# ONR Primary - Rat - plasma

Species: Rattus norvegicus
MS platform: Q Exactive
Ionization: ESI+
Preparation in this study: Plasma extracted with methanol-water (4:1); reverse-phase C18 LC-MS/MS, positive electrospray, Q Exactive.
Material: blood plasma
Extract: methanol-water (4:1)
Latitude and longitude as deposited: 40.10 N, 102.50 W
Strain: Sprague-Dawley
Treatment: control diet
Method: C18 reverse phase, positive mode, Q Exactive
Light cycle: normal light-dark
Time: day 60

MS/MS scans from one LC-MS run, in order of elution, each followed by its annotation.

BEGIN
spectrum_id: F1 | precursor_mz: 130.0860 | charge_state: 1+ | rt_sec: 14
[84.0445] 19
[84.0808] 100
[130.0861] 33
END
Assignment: The ion is C6H12NO2+. Estimated probability 1.00.
Fragment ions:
  130.0861: precursor
  84.0808: C5H10N+ (loss of CH2O2)
  84.0445: C4H6NO+ (loss of C2H6O)

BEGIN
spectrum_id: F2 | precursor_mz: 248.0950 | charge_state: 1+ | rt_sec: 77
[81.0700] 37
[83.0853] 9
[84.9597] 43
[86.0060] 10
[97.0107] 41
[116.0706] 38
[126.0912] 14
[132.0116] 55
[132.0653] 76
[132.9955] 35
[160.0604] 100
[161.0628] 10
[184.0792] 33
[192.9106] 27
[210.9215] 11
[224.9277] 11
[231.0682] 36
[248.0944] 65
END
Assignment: C10H18NO4S+; most likely C10H17NO4S as [M+H]+. No structure assigned. Estimated probability 0.84.
Ranked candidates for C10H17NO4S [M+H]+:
  45% 2-(5-carboxypentyl)-1,3-thiazolidine-4-carboxylic acid, O=C(O)CCCCCC1NC(C(=O)O)CS1
  4% CCCCC(C(=O)O)C1NC(C(=O)O)CS1 (in silico)
  51% not listed
Fragment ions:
  248.0944: precursor
  231.0682: C10H15O4S+ (loss of NH3)
  184.0792: C9H14NOS+ (loss of CH2O2 + H2O)
  160.0604: C6H10NO4+ (loss of C4H8S)
  132.9955: C4H5O3S+
  132.0653: C5H10NO3+
  132.0116: C4H6NO2S+
  126.0912: C7H12NO+
  116.0706: C5H10NO2+
  97.0107: C5H5S+
  86.0060: C3H4NS+
  83.0853: C6H11+
  81.0700: C6H9+

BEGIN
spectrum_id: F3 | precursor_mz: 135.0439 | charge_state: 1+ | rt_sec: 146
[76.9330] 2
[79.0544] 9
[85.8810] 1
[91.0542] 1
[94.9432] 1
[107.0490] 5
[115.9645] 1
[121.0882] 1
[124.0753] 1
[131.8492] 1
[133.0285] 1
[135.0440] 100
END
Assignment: The ion is C8H7O2+. Estimated probability 1.00.
Ranked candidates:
  23% Phthalide, O=C1OCc2ccccc21 as [M+H]+
  13% Phthalaldehyde, O=Cc1ccccc1C=O as [M+H]+
  7% Isophthalaldehyde, O=Cc1cccc(C=O)c1 as [M+H]+
  6% 2-(hydroxymethyl)benzoic acid, O=C(O)c1ccccc1CO as [M+H-H2O]+
  51% not listed
Fragment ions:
  135.0440: precursor
  107.0490: C7H7O+ (loss of CO)
  91.0542: C7H7+ (loss of CO2)
  79.0544: C6H7+ (loss of C2O2)

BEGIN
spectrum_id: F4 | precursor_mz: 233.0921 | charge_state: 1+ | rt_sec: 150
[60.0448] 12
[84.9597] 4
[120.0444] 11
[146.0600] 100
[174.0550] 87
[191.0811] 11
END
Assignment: C12H13N2O3+; most likely C12H12N2O3 as [M+H]+. No structure assigned. Estimated probability 0.82.
Ranked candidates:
  16% CC(=O)NC1CC(=O)c2ccccc2NC1=O as [M+H]+ (in silico)
  5% CC(=O)NC(=O)Cc1c[nH]c2ccc(O)cc12 as [M+H]+ (in silico)
  4% 2-acetamido-4-(2-aminophenyl)-4-oxobutanoic acid, CC(=O)NC(CC(=O)c1ccccc1N)C(=O)O as [M+H-H2O]+
  75% not listed
Fragment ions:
  191.0811: C10H11N2O2+ (loss of C2H2O)
  174.0550: C10H8NO2+ (loss of C2H5NO)
  146.0600: C9H8NO+ (loss of C3H5NO2)
  120.0444: C7H6NO+
  60.0448: C2H6NO+

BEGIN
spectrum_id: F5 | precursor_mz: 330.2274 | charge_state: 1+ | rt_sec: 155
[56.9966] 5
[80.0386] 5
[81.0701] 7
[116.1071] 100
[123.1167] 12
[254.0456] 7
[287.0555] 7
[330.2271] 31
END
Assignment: C17H32NO5+; most likely C17H31NO5 as [M+H]+. No structure assigned. Estimated probability 0.93.
Ranked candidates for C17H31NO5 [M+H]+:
  9% COCCN1C(C)(C)CC(OC(=O)CCCC(=O)O)CC1(C)C (in silico)
  6% COCCN1C(C)(C)CC(OC(=O)CCC(=O)OC)CC1(C)C (in silico)
  85% not listed
Fragment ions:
  330.2271: precursor
  123.1167: C9H15+
  116.1071: C6H14NO+
  81.0701: C6H9+
  56.9966: C2HO2+

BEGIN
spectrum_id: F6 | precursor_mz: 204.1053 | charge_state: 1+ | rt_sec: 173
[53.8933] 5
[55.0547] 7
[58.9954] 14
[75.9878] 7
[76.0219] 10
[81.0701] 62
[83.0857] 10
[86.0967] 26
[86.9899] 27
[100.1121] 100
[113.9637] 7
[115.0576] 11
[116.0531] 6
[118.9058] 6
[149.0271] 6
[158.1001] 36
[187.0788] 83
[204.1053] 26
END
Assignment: C9H18NO2S+; most likely C9H17NO2S as [M+H]+. No structure assigned. Class: Carboxylic acids and derivatives. Estimated probability 0.96.
Ranked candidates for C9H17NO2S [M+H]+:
  27% 2-pentyl-1,3-thiazolidine-4-carboxylic acid, CCCCCC1NC(C(=O)O)CS1
  12% 2-pentan-2-yl-1,3-thiazolidine-4-carboxylic acid, CCCC(C)C1NC(C(=O)O)CS1
  4% CC(C)CCC1NC(C(=O)O)CS1 (in silico)
  3% CCC(C)CC1NC(C(=O)O)CS1 (in silico)
  54% not listed
Fragment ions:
  204.1053: precursor
  187.0788: C9H15O2S+ (loss of NH3)
  158.1001: C8H16NS+ (loss of CH2O2)
  116.0531: C5H10NS+ (loss of C4H8O2)
  115.0576: C6H11S+ (loss of C3H7NO2)
  100.1121: C6H14N+
  86.9899: C3H3OS+
  86.0967: C5H12N+
  83.0857: C6H11+
  81.0701: C6H9+
  76.0219: C2H6NS+
  58.9954: C2H3S+
  55.0547: C4H7+

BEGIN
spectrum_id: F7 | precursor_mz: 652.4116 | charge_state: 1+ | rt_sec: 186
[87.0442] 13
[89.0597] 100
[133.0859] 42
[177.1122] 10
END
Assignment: Formula C28H58O15, ion [M+NH4]+. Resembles HO-PEG14-OH (C(COCCO)OCCOCCOCCOCCOCCOCCOCCOCCOCCOCCOCCOCCO) but not peak for peak; possibly an isomer.
Fragment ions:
  177.1122: C8H17O4+
  133.0859: C6H13O3+
  89.0597: C4H9O2+
  87.0442: C4H7O2+

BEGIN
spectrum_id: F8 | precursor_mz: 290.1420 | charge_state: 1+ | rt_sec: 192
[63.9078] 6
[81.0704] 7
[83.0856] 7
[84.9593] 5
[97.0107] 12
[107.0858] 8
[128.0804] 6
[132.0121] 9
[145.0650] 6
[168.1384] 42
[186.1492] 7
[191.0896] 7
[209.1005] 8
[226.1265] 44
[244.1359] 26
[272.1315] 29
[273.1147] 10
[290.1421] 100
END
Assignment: C13H24NO4S+; most likely C13H23NO4S as [M+H]+. No structure assigned. Estimated probability 0.94.
Ranked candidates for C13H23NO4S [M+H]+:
  18% O=C(O)CCCCCCCCC1NC(C(=O)O)CS1 (in silico)
  82% not listed
Fragment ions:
  290.1421: precursor
  273.1147: C13H21O4S+ (loss of NH3)
  272.1315: C13H22NO3S+ (loss of H2O)
  244.1359: C12H22NO2S+ (loss of CH2O2)
  226.1265: C12H20NOS+ (loss of CH2O2 + H2O)
  191.0896: C12H15S+ (loss of CH9NO4)
  186.1492: C10H20NO2+
  168.1384: C10H18NO+
  145.0650: C10H9O+
  132.0121: C4H6NO2S+
  107.0858: C8H11+
  97.0107: C5H5S+
  83.0856: C6H11+
  81.0704: C6H9+

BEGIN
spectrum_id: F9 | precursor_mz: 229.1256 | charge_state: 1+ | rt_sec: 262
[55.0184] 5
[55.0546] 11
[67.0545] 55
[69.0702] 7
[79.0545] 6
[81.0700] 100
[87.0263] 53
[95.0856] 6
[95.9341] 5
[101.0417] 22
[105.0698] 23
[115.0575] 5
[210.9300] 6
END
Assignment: The ion is C12H21O2S+. Estimated probability 0.99.
Fragment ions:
  115.0575: C6H11S+
  105.0698: C8H9+
  101.0417: C5H9S+
  95.0856: C7H11+
  87.0263: C4H7S+
  81.0700: C6H9+
  79.0545: C6H7+
  69.0702: C5H9+
  67.0545: C5H7+
  55.0546: C4H7+
  55.0184: C3H3O+

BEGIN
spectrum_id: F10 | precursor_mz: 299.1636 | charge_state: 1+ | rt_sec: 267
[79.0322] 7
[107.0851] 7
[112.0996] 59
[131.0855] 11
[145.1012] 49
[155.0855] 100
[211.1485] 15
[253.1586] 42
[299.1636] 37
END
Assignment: The ion is C19H23O3+. Estimated probability 1.00.
Ranked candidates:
  17% CC(=O)c1ccc2c(c1)C1C(=O)OCC3(C)CCCC2(C)C13 as [M+H]+
  9% CC(=O)c1ccc2c(c1)C(O)CC1C(C)(C(=O)O)CCCC21C as [M+H-H2O]+
  4% CC(C)c1ccc2c(c1)C(=O)CC1C3(C)CCCC21OC3=O as [M+H]+
  70% not listed
Fragment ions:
  299.1636: precursor
  253.1586: C18H21O+ (loss of CH2O2)
  211.1485: C16H19+ (loss of C3H4O3)
  155.0855: C12H11+
  145.1012: C11H13+
  131.0855: C10H11+
  107.0851: C8H11+

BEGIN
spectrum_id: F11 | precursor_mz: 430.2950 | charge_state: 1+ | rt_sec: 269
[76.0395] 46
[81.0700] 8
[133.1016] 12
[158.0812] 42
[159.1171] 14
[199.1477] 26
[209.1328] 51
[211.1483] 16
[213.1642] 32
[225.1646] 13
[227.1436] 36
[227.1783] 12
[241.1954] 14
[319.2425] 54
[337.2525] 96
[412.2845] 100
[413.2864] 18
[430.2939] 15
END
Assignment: C26H43NO6, seen as [M+H-2H2O]+. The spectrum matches glycocholic acid, CC(CCC(=O)NCC(=O)O)C1CCC2C3C(O)CC4CC(O)CCC4(C)C3CC(O)C12C (MSI level 2).
Fragment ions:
  430.2939: precursor
  412.2845: C26H38NO3+ (loss of H2O)
  337.2525: C24H33O+ (loss of C2H7NO3)
  319.2425: C24H31+
  241.1954: C18H25+
  227.1436: C16H19O+
  225.1646: C17H21+
  213.1642: C16H21+
  211.1483: C16H19+
  209.1328: C16H17+
  199.1477: C15H19+
  159.1171: C12H15+
  158.0812: C7H12NO3+ (piece *C(C)CCC(=O)NCC(=O)O)
  133.1016: C10H13+
  81.0700: C6H9+
  76.0395: C2H6NO2+

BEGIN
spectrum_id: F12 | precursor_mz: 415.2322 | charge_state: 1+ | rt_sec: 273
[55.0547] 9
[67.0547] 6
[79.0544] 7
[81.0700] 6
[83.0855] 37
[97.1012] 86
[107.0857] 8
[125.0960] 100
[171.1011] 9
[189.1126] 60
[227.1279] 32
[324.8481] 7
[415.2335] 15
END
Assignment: The ion is C21H35O8+. Estimated probability 0.94.
Fragment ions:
  415.2335: precursor
  227.1279: C12H19O4+
  189.1126: C9H17O4+
  171.1011: C9H15O3+
  125.0960: C8H13O+
  107.0857: C8H11+
  97.1012: C7H13+
  83.0855: C6H11+
  81.0700: C6H9+
  79.0544: C6H7+
  67.0547: C5H7+
  55.0547: C4H7+

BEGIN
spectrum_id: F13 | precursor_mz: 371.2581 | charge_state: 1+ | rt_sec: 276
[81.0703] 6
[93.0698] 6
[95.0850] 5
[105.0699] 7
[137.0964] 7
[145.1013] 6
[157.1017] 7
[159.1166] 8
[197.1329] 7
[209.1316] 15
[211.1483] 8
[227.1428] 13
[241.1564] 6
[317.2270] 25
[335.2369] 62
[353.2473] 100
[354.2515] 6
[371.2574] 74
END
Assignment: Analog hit: 12-Ketolithocholic acid | CC(CCC(=O)O)C1CCC2C3CCC4CC(O)CCC4(C)C3CC(=O)C12C | [M+H-H2O]+ | delta -2.0157 | -H2. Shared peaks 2, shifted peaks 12. Ion formula C24H35O3+. The formula is firmer than the structure.
Fragment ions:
  371.2574: precursor
  353.2473: C24H33O2+ (loss of H2O)
  335.2369: C24H31O+ (loss of 2 H2O)
  317.2270: C24H29+ (loss of 3 H2O)
  227.1428: C16H19O+
  211.1483: C16H19+
  209.1316: C16H17+
  197.1329: C15H17+
  159.1166: C12H15+
  157.1017: C12H13+
  145.1013: C11H13+
  105.0699: C8H9+
  95.0850: C7H11+
  93.0698: C7H9+
  81.0703: C6H9+

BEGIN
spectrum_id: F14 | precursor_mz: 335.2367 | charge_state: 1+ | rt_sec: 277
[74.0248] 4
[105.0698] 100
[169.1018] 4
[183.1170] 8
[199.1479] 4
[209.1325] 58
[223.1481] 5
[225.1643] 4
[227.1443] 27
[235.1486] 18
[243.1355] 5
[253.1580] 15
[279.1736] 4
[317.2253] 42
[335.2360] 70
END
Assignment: Ion formula probably C24H31O+. Possibly formed in the source. Estimated probability 0.71.
Fragment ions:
  335.2360: precursor
  317.2253: C24H29+ (loss of H2O)
  279.1736: C20H23O+ (loss of C4H8)
  253.1580: C18H21O+ (loss of C6H10)
  235.1486: C18H19+
  225.1643: C17H21+
  223.1481: C17H19+
  209.1325: C16H17+
  199.1479: C15H19+
  183.1170: C14H15+
  169.1018: C13H13+
  105.0698: C8H9+

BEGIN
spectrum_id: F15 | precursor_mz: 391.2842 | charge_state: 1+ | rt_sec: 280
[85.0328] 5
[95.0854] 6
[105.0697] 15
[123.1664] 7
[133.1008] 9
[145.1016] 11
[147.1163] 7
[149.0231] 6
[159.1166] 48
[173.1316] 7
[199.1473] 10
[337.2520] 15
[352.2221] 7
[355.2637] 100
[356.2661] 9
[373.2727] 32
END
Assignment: The ion is C24H39O4+. Estimated probability 1.00.
Fragment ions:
  373.2727: C24H37O3+ (loss of H2O)
  355.2637: C24H35O2+ (loss of 2 H2O)
  337.2520: C24H33O+ (loss of 3 H2O)
  199.1473: C15H19+
  173.1316: C13H17+
  159.1166: C12H15+
  149.0231: C8H5O3+
  147.1163: C11H15+
  145.1016: C11H13+
  133.1008: C10H13+
  105.0697: C8H9+
  95.0854: C7H11+

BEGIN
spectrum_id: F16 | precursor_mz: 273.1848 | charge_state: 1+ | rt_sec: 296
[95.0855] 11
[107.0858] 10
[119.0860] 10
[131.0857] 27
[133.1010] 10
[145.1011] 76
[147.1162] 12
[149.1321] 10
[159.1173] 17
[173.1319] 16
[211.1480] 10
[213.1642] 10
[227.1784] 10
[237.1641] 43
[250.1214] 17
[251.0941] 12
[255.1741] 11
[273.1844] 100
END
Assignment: The ion is C18H25O2+. Estimated probability 0.97.
Fragment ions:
  273.1844: precursor
  255.1741: C18H23O+ (loss of H2O)
  237.1641: C18H21+ (loss of 2 H2O)
  227.1784: C17H23+ (loss of CH2O2)
  213.1642: C16H21+ (loss of C2H4O2)
  211.1480: C16H19+ (loss of C2H6O2)
  173.1319: C13H17+
  159.1173: C12H15+
  149.1321: C11H17+
  147.1162: C11H15+
  145.1011: C11H13+
  133.1010: C10H13+
  131.0857: C10H11+
  119.0860: C9H11+
  107.0858: C8H11+
  95.0855: C7H11+

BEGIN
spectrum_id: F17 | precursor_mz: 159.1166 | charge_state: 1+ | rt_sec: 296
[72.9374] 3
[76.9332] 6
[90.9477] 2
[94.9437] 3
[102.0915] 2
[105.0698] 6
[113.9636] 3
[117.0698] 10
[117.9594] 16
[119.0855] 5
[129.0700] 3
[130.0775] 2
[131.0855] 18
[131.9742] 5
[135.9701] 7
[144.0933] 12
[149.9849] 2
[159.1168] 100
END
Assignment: The ion is C12H15+. Estimated probability 1.00.
Fragment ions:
  159.1168: precursor
  144.0933: C11H12+•
  131.0855: C10H11+ (loss of C2H4)
  130.0775: C10H10+•
  129.0700: C10H9+ (loss of C2H6)
  119.0855: C9H11+ (loss of C3H4)
  117.0698: C9H9+ (loss of C3H6)
  105.0698: C8H9+ (loss of C4H6)

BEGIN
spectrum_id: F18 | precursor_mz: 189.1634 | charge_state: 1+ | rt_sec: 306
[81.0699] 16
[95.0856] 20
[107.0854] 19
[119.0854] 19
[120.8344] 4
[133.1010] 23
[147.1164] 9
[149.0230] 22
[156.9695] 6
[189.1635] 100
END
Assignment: The ion is C14H21+. Estimated probability 1.00.
Fragment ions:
  189.1635: precursor
  147.1164: C11H15+ (loss of C3H6)
  133.1010: C10H13+ (loss of C4H8)
  119.0854: C9H11+ (loss of C5H10)
  107.0854: C8H11+ (loss of C6H10)
  95.0856: C7H11+ (loss of C7H10)
  81.0699: C6H9+

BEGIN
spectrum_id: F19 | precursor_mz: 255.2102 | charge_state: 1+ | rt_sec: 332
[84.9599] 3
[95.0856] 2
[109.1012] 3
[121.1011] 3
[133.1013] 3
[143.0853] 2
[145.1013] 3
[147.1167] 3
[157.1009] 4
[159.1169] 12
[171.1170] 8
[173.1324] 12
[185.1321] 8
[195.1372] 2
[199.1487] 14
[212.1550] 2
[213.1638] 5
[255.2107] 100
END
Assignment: The ion is C19H27+. Estimated probability 1.00.
Fragment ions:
  255.2107: precursor
  213.1638: C16H21+ (loss of C3H6)
  212.1550: C16H20+•
  199.1487: C15H19+ (loss of C4H8)
  185.1321: C14H17+ (loss of C5H10)
  173.1324: C13H17+ (loss of C6H10)
  171.1170: C13H15+ (loss of C6H12)
  159.1169: C12H15+ (loss of C7H12)
  157.1009: C12H13+ (loss of C7H14)
  147.1167: C11H15+
  145.1013: C11H13+
  143.0853: C11H11+
  133.1013: C10H13+
  121.1011: C9H13+
  109.1012: C8H13+
  95.0856: C7H11+

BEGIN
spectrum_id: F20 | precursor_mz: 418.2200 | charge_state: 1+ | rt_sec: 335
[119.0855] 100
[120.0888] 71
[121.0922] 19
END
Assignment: Unassigned.

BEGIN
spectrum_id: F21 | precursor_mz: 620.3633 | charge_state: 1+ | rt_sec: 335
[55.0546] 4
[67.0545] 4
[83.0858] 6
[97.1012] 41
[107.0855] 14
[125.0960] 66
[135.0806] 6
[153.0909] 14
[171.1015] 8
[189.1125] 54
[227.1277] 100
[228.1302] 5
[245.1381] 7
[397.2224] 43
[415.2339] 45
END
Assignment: Ion formula probably C30H54NO12+.
Fragment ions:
  415.2339: C21H35O8+
  397.2224: C21H33O7+
  245.1381: C12H21O5+
  227.1277: C12H19O4+
  189.1125: C9H17O4+
  171.1015: C9H15O3+
  153.0909: C9H13O2+
  135.0806: C9H11O+
  125.0960: C8H13O+
  107.0855: C8H11+
  97.1012: C7H13+
  83.0858: C6H11+
  67.0545: C5H7+
  55.0546: C4H7+

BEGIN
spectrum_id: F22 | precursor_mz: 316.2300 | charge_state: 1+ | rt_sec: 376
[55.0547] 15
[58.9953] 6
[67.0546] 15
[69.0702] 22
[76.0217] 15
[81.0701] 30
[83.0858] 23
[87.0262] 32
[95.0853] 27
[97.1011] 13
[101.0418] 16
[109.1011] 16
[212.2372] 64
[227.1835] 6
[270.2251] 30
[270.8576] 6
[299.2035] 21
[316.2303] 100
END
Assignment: C17H34NO2S+; most likely C17H33NO2S as [M+H]+. No structure assigned. Estimated probability 0.97.
Ranked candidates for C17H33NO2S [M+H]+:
  42% 2-tridecyl-1,3-thiazolidine-4-carboxylic acid, CCCCCCCCCCCCCC1NC(C(=O)O)CS1
  58% not listed
Fragment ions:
  316.2303: precursor
  299.2035: C17H31O2S+ (loss of NH3)
  270.2251: C16H32NS+ (loss of CH2O2)
  227.1835: C14H27S+ (loss of C3H7NO2)
  212.2372: C14H30N+
  109.1011: C8H13+
  101.0418: C5H9S+
  97.1011: C7H13+
  95.0853: C7H11+
  87.0262: C4H7S+
  83.0858: C6H11+
  81.0701: C6H9+
  76.0217: C2H6NS+
  69.0702: C5H9+
  67.0546: C5H7+
  58.9953: C2H3S+
  55.0547: C4H7+

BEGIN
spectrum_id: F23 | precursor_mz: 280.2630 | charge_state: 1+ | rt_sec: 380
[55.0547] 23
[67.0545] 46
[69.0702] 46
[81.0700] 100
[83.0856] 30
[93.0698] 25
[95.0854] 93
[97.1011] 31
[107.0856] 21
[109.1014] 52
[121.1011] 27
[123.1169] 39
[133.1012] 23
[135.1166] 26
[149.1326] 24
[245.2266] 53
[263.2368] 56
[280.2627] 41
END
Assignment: The ion is C18H34NO+. Class: Fatty Acyls. Estimated probability 1.00.
Fragment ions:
  280.2627: precursor
  263.2368: C18H31O+ (loss of NH3)
  245.2266: C18H29+ (loss of H2O + NH3)
  149.1326: C11H17+
  135.1166: C10H15+
  133.1012: C10H13+
  123.1169: C9H15+
  121.1011: C9H13+
  109.1014: C8H13+
  107.0856: C8H11+
  97.1011: C7H13+
  95.0854: C7H11+
  93.0698: C7H9+
  83.0856: C6H11+
  81.0700: C6H9+
  69.0702: C5H9+
  67.0545: C5H7+
  55.0547: C4H7+

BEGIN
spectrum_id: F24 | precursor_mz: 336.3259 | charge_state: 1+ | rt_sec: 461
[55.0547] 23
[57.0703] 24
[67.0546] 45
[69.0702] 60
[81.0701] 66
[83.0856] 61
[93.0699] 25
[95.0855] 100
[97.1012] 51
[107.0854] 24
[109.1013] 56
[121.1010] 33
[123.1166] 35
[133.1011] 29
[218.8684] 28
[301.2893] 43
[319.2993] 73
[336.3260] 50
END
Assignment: The ion is C22H42NO+. Estimated probability 0.99.
Fragment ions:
  336.3260: precursor
  319.2993: C22H39O+ (loss of NH3)
  301.2893: C22H37+ (loss of H2O + NH3)
  133.1011: C10H13+
  123.1166: C9H15+
  121.1010: C9H13+
  109.1013: C8H13+
  107.0854: C8H11+
  97.1012: C7H13+
  95.0855: C7H11+
  93.0699: C7H9+
  83.0856: C6H11+
  81.0701: C6H9+
  69.0702: C5H9+
  67.0546: C5H7+
  57.0703: C4H9+
  55.0547: C4H7+

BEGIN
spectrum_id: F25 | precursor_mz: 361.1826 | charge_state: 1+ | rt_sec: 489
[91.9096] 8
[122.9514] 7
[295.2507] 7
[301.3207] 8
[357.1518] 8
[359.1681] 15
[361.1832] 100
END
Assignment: Unknown.

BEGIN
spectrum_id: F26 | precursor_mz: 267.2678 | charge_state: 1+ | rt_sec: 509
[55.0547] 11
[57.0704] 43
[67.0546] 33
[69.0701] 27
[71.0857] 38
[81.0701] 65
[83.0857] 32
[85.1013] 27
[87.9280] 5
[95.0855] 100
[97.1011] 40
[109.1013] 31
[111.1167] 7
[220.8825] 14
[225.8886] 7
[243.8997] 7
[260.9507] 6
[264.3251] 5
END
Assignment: The ion is C18H35O+. Estimated probability 1.00.
Fragment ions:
  111.1167: C8H15+
  109.1013: C8H13+
  97.1011: C7H13+
  95.0855: C7H11+
  85.1013: C6H13+
  83.0857: C6H11+
  81.0701: C6H9+
  71.0857: C5H11+
  69.0701: C5H9+
  67.0546: C5H7+
  57.0704: C4H9+
  55.0547: C4H7+

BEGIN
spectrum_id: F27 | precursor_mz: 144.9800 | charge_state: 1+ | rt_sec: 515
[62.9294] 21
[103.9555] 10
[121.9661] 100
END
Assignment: Unknown.

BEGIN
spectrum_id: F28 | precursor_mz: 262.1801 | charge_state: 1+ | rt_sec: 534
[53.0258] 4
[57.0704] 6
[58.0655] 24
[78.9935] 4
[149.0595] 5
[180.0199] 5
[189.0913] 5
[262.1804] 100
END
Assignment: The ion is C16H24NO2+. Estimated probability 0.98.
Fragment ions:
  262.1804: precursor
  189.0913: C12H13O2+ (loss of C4H11N)
  149.0595: C9H9O2+
  58.0655: C3H8N+
  57.0704: C4H9+

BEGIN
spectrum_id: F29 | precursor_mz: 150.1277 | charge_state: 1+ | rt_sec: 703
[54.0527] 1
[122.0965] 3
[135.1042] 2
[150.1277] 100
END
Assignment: The ion is C10H16N+. Estimated probability 1.00.
Fragment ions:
  150.1277: precursor
  135.1042: C9H13N+•
  122.0965: C8H12N+ (loss of C2H4)
